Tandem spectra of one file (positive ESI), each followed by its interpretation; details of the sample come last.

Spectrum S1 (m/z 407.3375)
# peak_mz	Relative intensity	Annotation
407.3367	100	precursor
133.0852	70
239.1499	57	C10H23O6+
89.0594	45
177.1122	19
85.1014	9	C6H13+
169.1953	8	C12H25+
301.2719	7
134.0862	7
213.2205	6
91.0756	6
178.1136	6
99.1171	6	C7H15+
257.2485	5
240.1519	5
111.1179	4	C8H15+
221.1340	4
151.0972	4	C6H15O4+
Interpretation: [M+H]+ of C22H46O6. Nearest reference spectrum Laureth-5, CCCCCCCCCCCCOCCOCCOCCOCCOCCO; the fit is partial, so an isomer is as likely. Branching and double-bond position are not determined by this spectrum. Compound class: Organic oxygen compounds > Organooxygen compounds. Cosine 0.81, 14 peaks. RT 6.1 min.

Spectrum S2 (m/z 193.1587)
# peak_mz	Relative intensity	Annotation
193.1586	100	precursor
175.1483	17	C13H19+ (H2O lost)
109.0640	17	C7H9O+ (C6H12 lost)
135.1158	10	C10H15+ (C3H6O lost)
137.0944	7
119.0857	6	C9H11+ (C4H10O lost)
133.0995	6
107.0848	5	C8H11+ (C5H10O lost)
123.1161	5	C9H15+ (C4H6O lost)
149.1322	5	C11H17+ (C2H4O lost)
95.0855	5	C7H11+ (C6H10O lost)
176.1525	4
105.0698	4	C8H9+ (C5H12O lost)
93.0711	4	C7H9+
109.1001	4	C8H13+ (C5H8O lost)
151.1150	4
136.1227	3
110.1058	3
Interpretation: Ion formula C13H21O+; adduct and structure open. RT 6.0 min.
Possible structures for C13H20O [M+H]+ (probability): 39% Ionone, CC(=O)C=CC1C(C)=CCCC1(C)C; 10% pseudoionone, CC(=O)C=CC=C(C)CCC=C(C)C; 4% 7-methyl-4-propan-2-yl-1,3,3a,4,5,7a-hexahydroinden-2-one, CC1=CCC(C(C)C)C2CC(=O)CC12; 47% none of these

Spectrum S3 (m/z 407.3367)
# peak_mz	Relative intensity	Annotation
407.3362	100	precursor
239.1489	89	C10H23O6+
133.0848	81
89.0591	58
177.1128	25
301.2716	25
257.2425	15
107.0704	14
213.2230	13
151.0983	13
221.1357	12
240.1503	12
178.1134	12
169.1962	10	C12H25+
127.1470	9	C9H19+
113.1318	9	C8H17+
390.4764	7
97.1228	7
Interpretation: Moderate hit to Laureth-5, CCCCCCCCCCCCOCCOCCOCCOCCOCCO; C22H46O6 as [M+H]+. The formula is firmer than the structure. Branching and double-bond position are not determined by this spectrum. Belongs to Organic oxygen compounds > Organooxygen compounds. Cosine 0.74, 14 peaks. RT 6.0 min.

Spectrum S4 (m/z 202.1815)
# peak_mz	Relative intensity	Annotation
202.1812	100	precursor
76.0756	39	C3H10NO+
184.1689	13	C11H22NO+ (H2O lost)
127.1118	6	C8H15O+ (C3H9NO lost)
185.1553	5
109.1029	1
186.1557	1
128.1134	1
Interpretation: Ion C11H24NO2+, likely [M+H]+ of C11H23NO2; structure open. Class: Fatty Acyls. RT 4.0 min.
Possible structures for C11H23NO2 [M+H]+ (probability): 34% N-(2-hydroxypropyl)octanamide, CCCCCCCC(=O)NCC(C)O; 66% none of these

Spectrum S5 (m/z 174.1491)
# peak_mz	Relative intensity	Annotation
174.1485	100	precursor
76.0753	33	C3H10NO+ (C6H10O lost)
87.0432	21	C4H7O2+ (C5H13N lost)
156.1366	14
88.0484	6
157.1208	5	C9H17O2+ (NH3 lost)
155.1076	4
158.0015	4
84.8690	3
152.0380	3
89.0624	3
100.0855	3
85.0285	3	C4H5O2+ (C5H15N lost)
160.0713	3
117.0953	3
172.0382	3
131.0700	3
99.0802	3	C6H11O+ (C3H9NO lost)
Interpretation: Ion formula C9H20NO2+; adduct and structure open. RT 2.9 min.

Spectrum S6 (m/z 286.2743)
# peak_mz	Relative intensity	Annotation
286.2744	100	precursor
269.2463	61	C17H33O2+ (NH3 lost)
76.0754	29	C3H10NO+
270.2443	14	C16H32NO2+ (CH4 lost)
250.2199	8
269.2785	8
97.0989	7
124.1203	6
111.1177	6	C8H15+
183.8319	6
212.1970	5
127.1508	5
223.1156	4
Interpretation: Ion formula C17H36NO2+; adduct and structure open. RT 6.0 min.
Possible structures for C17H32O2 [M+NH4]+ (probability): 10% 2,4-Heptadecanedione, CCCCCCCCCCCCCC(=O)CC(C)=O; 90% none of these

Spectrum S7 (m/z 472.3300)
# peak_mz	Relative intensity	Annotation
375.3459	100	C22H47O4+ (H3NO3S lost)
151.0970	22	C6H15O4+
376.3504	19
133.0859	13	C6H13O3+
392.3699	13
89.0580	11
377.3539	10
171.1216	7	C10H19S+
236.1682	7	C11H26NO2S+
387.0037	7
470.3947	7
152.0993	7
470.3704	7
275.1455	7
301.7339	6
381.7769	6
392.4707	6
394.4069	6
Interpretation: Ion formula C22H50NO7S+; adduct and structure open. This ion alone may not settle the call. RT 7.8 min.

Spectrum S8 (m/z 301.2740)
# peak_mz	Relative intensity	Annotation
239.2374	100	C16H31O+ (C2H6O2 lost)
95.0849	24	C7H11+
123.1172	22	C9H15+
109.1004	21	C8H13+
240.2410	14
125.1325	12	C9H17+
301.2759	10	precursor
99.1161	9	C7H15+
137.1313	8	C10H17+
81.0697	8	C6H9+
111.1182	7
283.2665	7
85.1002	6	C6H13+
151.1503	5
97.0987	5
257.2483	5	C16H33O2+ (C2H4O lost)
139.1406	5
221.2245	5	C16H29+ (C2H8O3 lost)
Interpretation: Ion C18H37O3+, likely [M+H]+ of C18H36O3; structure open. RT 8.0 min.
Possible structures for C18H36O3 [M+H]+ (probability): 42% 2-Hydroxyethyl palmitate, CCCCCCCCCCCCCCCC(=O)OCCO; 58% none of these

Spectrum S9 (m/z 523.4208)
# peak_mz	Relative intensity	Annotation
523.4213	100	precursor
133.0863	71
177.1118	43
89.0595	32
327.2012	24	C14H31O8+
329.3056	15	C20H41O3+
285.2788	12	C18H37O2+
221.1379	11
239.1527	8
286.2819	7
90.0625	6
328.2034	6
241.2501	6
111.1151	5
131.0698	5	C6H11O3+
117.0908	5	C6H13O2+
141.1626	4	C10H21+
197.2262	4	C14H29+
Interpretation: Ion C28H59O8+, likely [M+H]+ of C28H58O8; structure open. Class: Organooxygen compounds. RT 7.6 min.
Possible structures for C28H58O8 [M+H]+ (probability): 45% CCCCCCCCCCCCCCOCCOCCOCCOCCOCCOCCOCCO; 55% none of these

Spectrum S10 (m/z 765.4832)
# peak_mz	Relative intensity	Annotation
107.0702	100	C4H11O3+
383.2464	69
303.2883	47	C18H39O3+
187.0268	44	C4H11O6S+
384.2488	22
304.2936	8
108.0747	6
385.2469	5
89.0593	5	C4H9O2+
325.2710	3
205.0351	3
141.1600	3
113.1303	3
197.2291	3
303.3285	2
384.3176	2
188.0293	2
307.0754	2
Interpretation: Ion formula C36H77O12S2+; adduct and structure open. RT 6.6 min.

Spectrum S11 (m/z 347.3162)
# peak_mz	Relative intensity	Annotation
151.0965	100	C6H15O4+
89.0594	61
133.0853	37
347.3155	35	precursor
85.1005	23	C6H13+
152.0989	18
107.0696	10	C4H11O3+
90.0615	10
113.1326	7	C8H17+
127.1485	6	C9H19+
97.1010	5	C7H13+
241.2520	5	C16H33O+
111.1167	5	C8H15+
285.2788	5	C18H37O2+ (C2H6O2 lost)
197.2232	4
112.1261	4
135.1019	4
153.0596	4
Interpretation: Ion formula C20H43O4+; adduct and structure open. Class: Organooxygen compounds. RT 6.8 min.

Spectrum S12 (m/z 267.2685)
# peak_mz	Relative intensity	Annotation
95.0845	100	C7H11+
83.0838	75
123.1170	54	C9H15+
97.0991	47
85.1002	46	C6H13+
85.0643	42	C5H9O+
137.1313	37	C10H17+
99.1273	36
109.1013	33	C8H13+
151.1496	29
223.0001	26
124.1249	18
Interpretation: Ion formula C18H35O+; adduct and structure open. May be an in-source fragment. RT 8.6 min.

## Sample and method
Organism listed for the study: Homo sapiens
MS platform: maXis
Study design: Personal beauty products brought in by volunteers were analysed by LC-MS/MS to catalogue ingredients that later appear on skin. The products were sampled before the study (T0) and when volunteers returned to their normal routine (weeks 7-9). Each run is one product from one volunteer.
Material: personal beauty product
Method: UPLC-Q-TOF maXis positive mode
Dataset: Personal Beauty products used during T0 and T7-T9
